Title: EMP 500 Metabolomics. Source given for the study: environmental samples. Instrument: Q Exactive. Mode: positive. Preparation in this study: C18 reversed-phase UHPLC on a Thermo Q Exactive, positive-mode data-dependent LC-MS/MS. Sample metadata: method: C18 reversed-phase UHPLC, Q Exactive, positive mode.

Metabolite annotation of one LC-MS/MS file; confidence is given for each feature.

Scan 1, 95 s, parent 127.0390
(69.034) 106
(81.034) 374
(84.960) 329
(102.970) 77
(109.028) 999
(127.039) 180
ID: Ion formula C6H7O3+; adduct and structure open. Estimated probability 1.00.
Fragment ions: m/z 69.034 C4H5O+ loss of C2H2O2 | m/z 81.034 C5H5O+ loss of CH2O2 | m/z 109.028 C6H5O2+ loss of H2O | m/z 127.039 precursor

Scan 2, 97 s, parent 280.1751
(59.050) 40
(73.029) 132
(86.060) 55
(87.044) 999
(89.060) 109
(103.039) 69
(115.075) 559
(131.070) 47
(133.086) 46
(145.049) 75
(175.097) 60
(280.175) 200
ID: Ion formula C12H26NO6+; adduct and structure open. Another ion of the same compound would help confirm this. Estimated probability 0.94.
Fragment ions: m/z 59.050 C3H7O+ | m/z 73.029 C3H5O2+ | m/z 86.060 C4H8NO+ loss of C8H18O5 | m/z 87.044 C4H7O2+ loss of C8H19NO4 | m/z 89.060 C4H9O2+ loss of C8H17NO4 | m/z 103.039 C4H7O3+ loss of C8H19NO3 | m/z 115.075 C6H11O2+ loss of C6H15NO4 | m/z 131.070 C6H11O3+ loss of C6H15NO3 | m/z 145.049 C6H9O4+ loss of C6H17NO2 | m/z 175.097 C8H15O4+ loss of C4H11NO2 | m/z 280.175 precursor

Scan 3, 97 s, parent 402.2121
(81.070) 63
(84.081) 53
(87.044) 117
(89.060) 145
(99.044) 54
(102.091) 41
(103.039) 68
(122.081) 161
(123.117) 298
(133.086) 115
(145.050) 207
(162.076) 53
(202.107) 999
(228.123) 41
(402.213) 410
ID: Ion C19H32NO8+, likely [M+H]+ of C19H31NO8; structure open. Estimated probability 0.91.
Ranked candidates for C19H31NO8 [M+H]+: CC1(C)CC(OC(=O)CCC(=O)O)CC(C)(C)N1CCOC(=O)CCC(=O)O (in silico) 0.22 | not listed 0.78
Fragment ions: m/z 81.070 C6H9+ | m/z 84.081 C5H10N+ | m/z 87.044 C4H7O2+ | m/z 89.060 C4H9O2+ | m/z 99.044 C5H7O2+ | m/z 102.091 C5H12NO+ | m/z 103.039 C4H7O3+ | m/z 122.081 C4H12NO3+ | m/z 123.117 C9H15+ | m/z 145.050 C6H9O4+ | m/z 162.076 C6H12NO4+ | m/z 202.107 C9H16NO4+ | m/z 228.123 C11H18NO4+ loss of C8H14O4 | m/z 402.213 precursor

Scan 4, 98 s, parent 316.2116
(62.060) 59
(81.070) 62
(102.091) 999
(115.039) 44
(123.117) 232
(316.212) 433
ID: Ion C16H30NO5+, likely [M+H]+ of C16H29NO5; structure open. Class: Fatty Acyls. Estimated probability 0.91.
Ranked candidates for C16H29NO5 [M+H]+: COC(=O)CCC(=O)OCCN1C(C)(C)CC(O)CC1(C)C 0.11 | CC1(C)CC(OC(=O)CCCC(=O)O)CC(C)(C)N1CCO (in silico) 0.03 | COC(=O)CCC(=O)OC1CC(C)(C)N(CCO)C(C)(C)C1 (in silico) 0.03 | not listed 0.83
Fragment ions: m/z 62.060 C2H8NO+ | m/z 81.070 C6H9+ | m/z 102.091 C5H12NO+ | m/z 115.039 C5H7O3+ | m/z 123.117 C9H15+ loss of C7H15NO5 | m/z 316.212 precursor

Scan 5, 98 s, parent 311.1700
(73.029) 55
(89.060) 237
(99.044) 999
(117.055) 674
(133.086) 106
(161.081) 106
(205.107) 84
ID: Ion C13H27O8+, likely [M+H]+ of C13H26O8; structure open. Estimated probability 0.87.
Ranked candidates for C13H26O8 [M+H]+: O=C(O)CCOCCOCCOCCOCCOCCO 0.18 | O=C(CCOCCOCCOCCOCCO)OCCO (in silico) 0.08 | O=C(CCOCCOCCOCCO)OCCOCCO (in silico) 0.03 | not listed 0.71
Fragment ions: m/z 73.029 C3H5O2+ | m/z 89.060 C4H9O2+ | m/z 99.044 C5H7O2+ | m/z 117.055 C5H9O3+ loss of C8H18O5 | m/z 161.081 C7H13O4+ loss of C6H14O4 | m/z 205.107 C9H17O5+ loss of C4H10O3

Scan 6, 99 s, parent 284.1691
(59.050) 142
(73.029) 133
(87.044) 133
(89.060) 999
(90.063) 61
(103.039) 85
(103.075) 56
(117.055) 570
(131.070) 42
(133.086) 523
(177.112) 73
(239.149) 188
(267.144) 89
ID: Ion C11H26NO7+, likely [M+NH4]+ of C11H22O7; structure open. Estimated probability 0.99.
Ranked candidates for C11H22O7 [M+NH4]+: O=COCCOCCOCCOCCOCCO (in silico) 0.13 | COC(=O)COCCOCCOCCOCCO 0.06 | not listed 0.81
Fragment ions: m/z 59.050 C3H7O+ | m/z 73.029 C3H5O2+ | m/z 87.044 C4H7O2+ loss of C7H19NO5 | m/z 89.060 C4H9O2+ loss of C7H17NO5 | m/z 103.039 C4H7O3+ loss of C7H19NO4 | m/z 103.075 C5H11O2+ loss of C6H15NO5 | m/z 117.055 C5H9O3+ loss of C6H17NO4 | m/z 131.070 C6H11O3+ loss of C5H15NO4 | m/z 177.112 C8H17O4+ loss of C3H9NO3 | m/z 239.149 C10H23O6+ loss of CH3NO | m/z 267.144 C11H23O7+ loss of NH3

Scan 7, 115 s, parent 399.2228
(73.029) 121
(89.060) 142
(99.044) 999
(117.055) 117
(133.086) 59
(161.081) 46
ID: Ion C17H35O10+, likely [M+H]+ of C17H34O10; structure open. Class: Carboxylic acids and derivatives. Estimated probability 0.96.
Ranked candidates for C17H34O10 [M+H]+: O=C(O)CCOCCOCCOCCOCCOCCOCCOCCO 0.12 | O=C(CCOCCOCCOCCOCCO)OCCOCCOCCO (in silico) 0.06 | not listed 0.82
Fragment ions: m/z 73.029 C3H5O2+ | m/z 89.060 C4H9O2+ | m/z 99.044 C5H7O2+ | m/z 117.055 C5H9O3+ | m/z 161.081 C7H13O4+

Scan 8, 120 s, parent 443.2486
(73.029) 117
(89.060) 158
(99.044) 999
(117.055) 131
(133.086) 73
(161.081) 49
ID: Ion C19H39O11+, likely [M+H]+ of C19H38O11; structure open. Estimated probability 0.96.
Ranked candidates for C19H38O11 [M+H]+: O=C(O)CCOCCOCCOCCOCCOCCOCCOCCOCCO 0.30 | O=C(CCOCCOCCOCCOCCOCCO)OCCOCCOCCO (in silico) 0.03 | not listed 0.67
Fragment ions: m/z 73.029 C3H5O2+ | m/z 89.060 C4H9O2+ | m/z 99.044 C5H7O2+ | m/z 117.055 C5H9O3+ | m/z 161.081 C7H13O4+

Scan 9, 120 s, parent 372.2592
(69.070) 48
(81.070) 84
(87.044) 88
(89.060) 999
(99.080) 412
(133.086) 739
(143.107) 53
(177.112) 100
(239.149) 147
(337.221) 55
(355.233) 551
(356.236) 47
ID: Ion C16H38NO8+, likely [M+NH4]+ of C16H34O8; structure open. Estimated probability 0.99.
Fragment ions: m/z 69.070 C5H9+ | m/z 81.070 C6H9+ | m/z 87.044 C4H7O2+ | m/z 89.060 C4H9O2+ | m/z 99.080 C6H11O+ | m/z 143.107 C8H15O2+ | m/z 177.112 C8H17O4+ loss of C8H21NO4 | m/z 239.149 C10H23O6+ loss of C6H15NO2 | m/z 337.221 C16H33O7+ loss of H2O + NH3 | m/z 355.233 C16H35O8+ loss of NH3

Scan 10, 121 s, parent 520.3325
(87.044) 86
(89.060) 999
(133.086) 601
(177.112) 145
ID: Level 2: undecaethylene glycol | C22H46O12 | [M+NH4]+ | C(COCCOCCOCCOCCOCCOCCOCCOCCOCCO)OCCO. Belongs to Organic oxygen compounds / Organooxygen compounds.
Fragment ions: m/z 87.044 C4H7O2+ | m/z 89.060 C4H9O2+ from *CCOCCO | m/z 177.112 C8H17O4+ from *CCOCCOCCOCCO

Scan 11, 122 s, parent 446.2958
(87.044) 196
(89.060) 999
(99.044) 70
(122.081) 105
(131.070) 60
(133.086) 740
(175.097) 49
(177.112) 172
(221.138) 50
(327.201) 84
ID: Ion C19H44NO10+, likely [M+NH4]+ of C19H40O10; structure open. Class: Organooxygen compounds. Estimated probability 0.97.
Ranked candidates for C19H40O10 [M+NH4]+: CC(O)COCCOCCOCCOCCOCCOCCOCCOCCO 0.27 | CC(CO)OCCOCCOCCOCCOCCOCCOCCOCCO (in silico) 0.09 | nonaethylene glycol monomethyl ether, COCCOCCOCCOCCOCCOCCOCCOCCOCCO 0.07 | OCCCOCCOCCOCCOCCOCCOCCOCCOCCO (in silico) 0.04 | not listed 0.53
Fragment ions: m/z 87.044 C4H7O2+ | m/z 89.060 C4H9O2+ | m/z 99.044 C5H7O2+ | m/z 131.070 C6H11O3+ | m/z 175.097 C8H15O4+ | m/z 177.112 C8H17O4+ | m/z 221.138 C10H21O5+ | m/z 327.201 C14H31O8+ loss of C5H13NO2

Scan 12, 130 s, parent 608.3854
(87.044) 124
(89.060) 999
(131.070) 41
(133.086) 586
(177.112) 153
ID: [M+NH4]+ of C26H54O14. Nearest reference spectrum HO-PEG13-OH, OCCOCCOCCOCCOCCOCCOCCOCCOCCOCCOCCOCCOCCO; the fit is partial, so an isomer is as likely.
Fragment ions: m/z 87.044 C4H7O2+ | m/z 89.060 C4H9O2+ | m/z 177.112 C8H17O4+

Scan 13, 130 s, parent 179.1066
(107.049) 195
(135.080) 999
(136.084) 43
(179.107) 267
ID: Ion formula C11H15O2+; adduct and structure open. Possibly formed in the source. Estimated probability 0.99.
Fragment ions: m/z 107.049 C7H7O+ loss of C4H8O | m/z 135.080 C9H11O+ loss of C2H4O | m/z 179.107 precursor

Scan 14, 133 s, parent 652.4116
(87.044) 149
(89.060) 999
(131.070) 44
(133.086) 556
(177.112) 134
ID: Formula C28H58O15, ion [M+NH4]+. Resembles HO-PEG14-OH (OCCOCCOCCOCCOCCOCCOCCOCCOCCOCCOCCOCCOCCOCCO) but not peak for peak; possibly an isomer.
Fragment ions: m/z 87.044 C4H7O2+ | m/z 89.060 C4H9O2+ | m/z 131.070 C6H11O3+ | m/z 177.112 C8H17O4+

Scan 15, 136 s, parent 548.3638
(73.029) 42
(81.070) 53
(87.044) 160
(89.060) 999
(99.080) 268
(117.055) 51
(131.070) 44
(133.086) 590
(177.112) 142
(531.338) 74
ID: Ion C24H54NO12+, likely [M+NH4]+ of C24H50O12; structure open. Class: Organooxygen compounds. Estimated probability 0.97.
Fragment ions: m/z 73.029 C3H5O2+ | m/z 81.070 C6H9+ | m/z 87.044 C4H7O2+ | m/z 89.060 C4H9O2+ | m/z 99.080 C6H11O+ | m/z 117.055 C5H9O3+ | m/z 131.070 C6H11O3+ | m/z 177.112 C8H17O4+ | m/z 531.338 C24H51O12+ loss of NH3

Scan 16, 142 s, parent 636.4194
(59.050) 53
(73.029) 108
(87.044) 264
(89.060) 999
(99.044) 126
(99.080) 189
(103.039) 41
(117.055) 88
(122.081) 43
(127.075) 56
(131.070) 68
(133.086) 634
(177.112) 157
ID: Ion C28H62NO14+, likely [M+NH4]+ of C28H58O14; structure open. Estimated probability 0.95.
Fragment ions: m/z 59.050 C3H7O+ | m/z 73.029 C3H5O2+ | m/z 87.044 C4H7O2+ | m/z 89.060 C4H9O2+ | m/z 99.044 C5H7O2+ | m/z 99.080 C6H11O+ | m/z 103.039 C4H7O3+ | m/z 117.055 C5H9O3+ | m/z 127.075 C7H11O2+ | m/z 131.070 C6H11O3+ | m/z 177.112 C8H17O4+

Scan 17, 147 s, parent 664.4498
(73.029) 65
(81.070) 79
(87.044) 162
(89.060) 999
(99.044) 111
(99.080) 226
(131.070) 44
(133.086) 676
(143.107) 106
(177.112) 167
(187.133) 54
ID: Ion C30H66NO14+, likely [M+NH4]+ of C30H62O14; structure open. Estimated probability 0.96.
Ranked candidates for C30H62O14 [M+NH4]+: CC(C)COCCOCCOCCOCCOCCOCCOCCOCCOCCOCCOCCOCCOCCO 0.07 | CCCCOCCOCCOCCOCCOCCOCCOCCOCCOCCOCCOCCOCCOCCO (in silico) 0.03 | not listed 0.90
Fragment ions: m/z 73.029 C3H5O2+ | m/z 81.070 C6H9+ | m/z 87.044 C4H7O2+ | m/z 89.060 C4H9O2+ | m/z 99.044 C5H7O2+ | m/z 99.080 C6H11O+ | m/z 131.070 C6H11O3+ | m/z 143.107 C8H15O2+ | m/z 177.112 C8H17O4+ | m/z 187.133 C10H19O3+

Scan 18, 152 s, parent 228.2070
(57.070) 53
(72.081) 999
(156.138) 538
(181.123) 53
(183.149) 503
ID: Ion formula C12H26N3O+; adduct and structure open. Estimated probability 0.92.
Fragment ions: m/z 57.070 C4H9+ loss of C8H17N3O | m/z 72.081 C4H10N+ loss of C8H16N2O | m/z 156.138 C9H18NO+ loss of C3H8N2 | m/z 183.149 C10H19N2O+ loss of C2H7N

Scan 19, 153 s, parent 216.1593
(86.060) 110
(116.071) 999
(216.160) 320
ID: Best ion formula, uncertain: C11H22NO3+. Estimated probability 0.67.
Fragment ions: m/z 86.060 C4H8NO+ loss of C7H14O2 | m/z 116.071 C5H10NO2+ loss of C6H12O | m/z 216.160 precursor

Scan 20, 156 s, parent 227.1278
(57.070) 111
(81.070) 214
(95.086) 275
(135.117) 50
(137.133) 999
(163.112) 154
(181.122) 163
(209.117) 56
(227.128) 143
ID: Ion formula C12H19O4+; adduct and structure open. Estimated probability 1.00.
Fragment ions: m/z 57.070 C4H9+ loss of C8H10O4 | m/z 81.070 C6H9+ loss of C6H10O4 | m/z 95.086 C7H11+ loss of C5H8O4 | m/z 135.117 C10H15+ loss of C2H4O4 | m/z 137.133 C10H17+ loss of C2H2O4 | m/z 163.112 C11H15O+ loss of CH2O2 + H2O | m/z 181.122 C11H17O2+ loss of CH2O2 | m/z 209.117 C12H17O3+ loss of H2O | m/z 227.128 precursor

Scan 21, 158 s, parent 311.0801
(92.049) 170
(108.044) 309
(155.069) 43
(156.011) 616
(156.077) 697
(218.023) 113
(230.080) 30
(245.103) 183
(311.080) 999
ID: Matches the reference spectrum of Sulfadimethoxine. Formula C12H14N4O4S, ion [M+H]+, structure COc1cc(NS(=O)(=O)c2ccc(N)cc2)nc(OC)n1. The spectrum does not separate it from Sulfadoxine (COc1ncnc(NS(=O)(=O)c2ccc(N)cc2)c1OC). (Benzene and substituted derivatives).
Fragment ions: m/z 92.049 C6H6N+ | m/z 108.044 C6H6NO+ | m/z 156.011 C6H6NO2S+ loss of C6H9N3O2 | m/z 156.077 C6H10N3O2+ loss of C6H5NO2S | m/z 218.023 C6H8N3O4S+ loss of C6H7N | m/z 245.103 C12H13N4O2+ loss of H2O2S | m/z 311.080 precursor

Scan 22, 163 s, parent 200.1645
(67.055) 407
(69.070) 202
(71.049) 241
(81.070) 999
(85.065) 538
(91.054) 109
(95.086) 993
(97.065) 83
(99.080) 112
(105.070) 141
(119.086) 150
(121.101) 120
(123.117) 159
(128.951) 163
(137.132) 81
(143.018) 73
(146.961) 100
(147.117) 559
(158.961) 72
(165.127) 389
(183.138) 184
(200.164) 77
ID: Ion formula C11H22NO2+; adduct and structure open. Estimated probability 0.96.
Fragment ions: m/z 67.055 C5H7+ loss of C6H15NO2 | m/z 69.070 C5H9+ loss of C6H13NO2 | m/z 71.049 C4H7O+ loss of C7H15NO | m/z 81.070 C6H9+ loss of C5H13NO2 | m/z 85.065 C5H9O+ loss of C6H13NO | m/z 91.054 C7H7+ loss of C4H15NO2 | m/z 95.086 C7H11+ loss of C4H11NO2 | m/z 97.065 C6H9O+ loss of C5H13NO | m/z 99.080 C6H11O+ loss of C5H11NO | m/z 105.070 C8H9+ loss of C3H13NO2 | m/z 119.086 C9H11+ loss of C2H11NO2 | m/z 121.101 C9H13+ loss of C2H9NO2 | m/z 123.117 C9H15+ loss of C2H7NO2 | m/z 137.132 C10H17+ loss of CH5NO2 | m/z 147.117 C11H15+ loss of 2 H2O + NH3 | m/z 165.127 C11H17O+ loss of H2O + NH3 | m/z 183.138 C11H19O2+ loss of NH3 | m/z 200.164 precursor

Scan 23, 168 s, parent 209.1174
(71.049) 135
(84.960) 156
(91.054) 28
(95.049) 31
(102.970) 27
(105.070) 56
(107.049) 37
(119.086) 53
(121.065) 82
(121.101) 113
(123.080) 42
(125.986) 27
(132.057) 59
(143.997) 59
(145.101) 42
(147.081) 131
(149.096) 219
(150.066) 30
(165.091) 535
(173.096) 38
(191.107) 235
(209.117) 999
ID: Ion formula C12H17O3+; adduct and structure open. Estimated probability 1.00.
Fragment ions: m/z 71.049 C4H7O+ loss of C8H10O2 | m/z 91.054 C7H7+ loss of C5H10O3 | m/z 95.049 C6H7O+ loss of C6H10O2 | m/z 105.070 C8H9+ loss of C4H8O3 | m/z 107.049 C7H7O+ loss of C5H10O2 | m/z 119.086 C9H11+ loss of C3H6O3 | m/z 121.065 C8H9O+ loss of C4H8O2 | m/z 121.101 C9H13+ loss of C3H4O3 | m/z 123.080 C8H11O+ loss of C4H6O2 | m/z 132.057 C9H8O+• | m/z 145.101 C11H13+ loss of CH2O2 + H2O | m/z 147.081 C10H11O+ loss of C2H6O2 | m/z 149.096 C10H13O+ loss of C2H4O2 | m/z 165.091 C10H13O2+ loss of C2H4O | m/z 173.096 C12H13O+ loss of 2 H2O | m/z 191.107 C12H15O2+ loss of H2O | m/z 209.117 precursor

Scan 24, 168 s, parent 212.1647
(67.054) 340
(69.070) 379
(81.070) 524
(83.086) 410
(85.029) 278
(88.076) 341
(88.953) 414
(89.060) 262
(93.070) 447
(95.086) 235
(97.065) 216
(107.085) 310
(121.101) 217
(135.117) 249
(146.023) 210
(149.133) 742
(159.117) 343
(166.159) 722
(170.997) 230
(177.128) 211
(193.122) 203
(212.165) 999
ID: Ion formula C12H22NO2+; adduct and structure open. Estimated probability 1.00.
Fragment ions: m/z 67.054 C5H7+ loss of C7H15NO2 | m/z 69.070 C5H9+ loss of C7H13NO2 | m/z 81.070 C6H9+ loss of C6H13NO2 | m/z 83.086 C6H11+ loss of C6H11NO2 | m/z 85.029 C4H5O2+ loss of C8H17N | m/z 88.076 C4H10NO+ loss of C8H12O | m/z 93.070 C7H9+ loss of C5H13NO2 | m/z 95.086 C7H11+ loss of C5H11NO2 | m/z 97.065 C6H9O+ loss of C6H13NO | m/z 107.085 C8H11+ loss of C4H11NO2 | m/z 121.101 C9H13+ loss of C3H9NO2 | m/z 135.117 C10H15+ loss of C2H7NO2 | m/z 149.133 C11H17+ loss of CH5NO2 | m/z 159.117 C12H15+ loss of 2 H2O + NH3 | m/z 166.159 C11H20N+ loss of CH2O2 | m/z 177.128 C12H17O+ loss of H2O + NH3 | m/z 212.165 precursor

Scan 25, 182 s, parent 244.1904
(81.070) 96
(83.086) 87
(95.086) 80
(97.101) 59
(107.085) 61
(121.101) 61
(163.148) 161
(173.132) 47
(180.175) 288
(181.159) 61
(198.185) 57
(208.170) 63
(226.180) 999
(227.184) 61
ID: Ion C13H26NO3+, likely [M+H]+ of C13H25NO3; structure open. Class: Fatty Acyls. Estimated probability 0.99.
Ranked candidates for C13H25NO3 [M+H]+: 13-amino-13-oxotridecanoic acid, NC(=O)CCCCCCCCCCCC(=O)O (in silico) 0.21 | not listed 0.79
Fragment ions: m/z 81.070 C6H9+ loss of C7H17NO3 | m/z 83.086 C6H11+ loss of C7H15NO3 | m/z 95.086 C7H11+ loss of C6H15NO3 | m/z 97.101 C7H13+ loss of C6H13NO3 | m/z 107.085 C8H11+ loss of C5H15NO3 | m/z 121.101 C9H13+ loss of C4H13NO3 | m/z 163.148 C12H19+ loss of CH7NO3 | m/z 173.132 C13H17+ loss of H9NO3 | m/z 180.175 C12H22N+ loss of CH2O2 + H2O | m/z 181.159 C12H21O+ loss of CH5NO2 | m/z 198.185 C12H24NO+ loss of CH2O2 | m/z 208.170 C13H22NO+ loss of 2 H2O | m/z 226.180 C13H24NO2+ loss of H2O
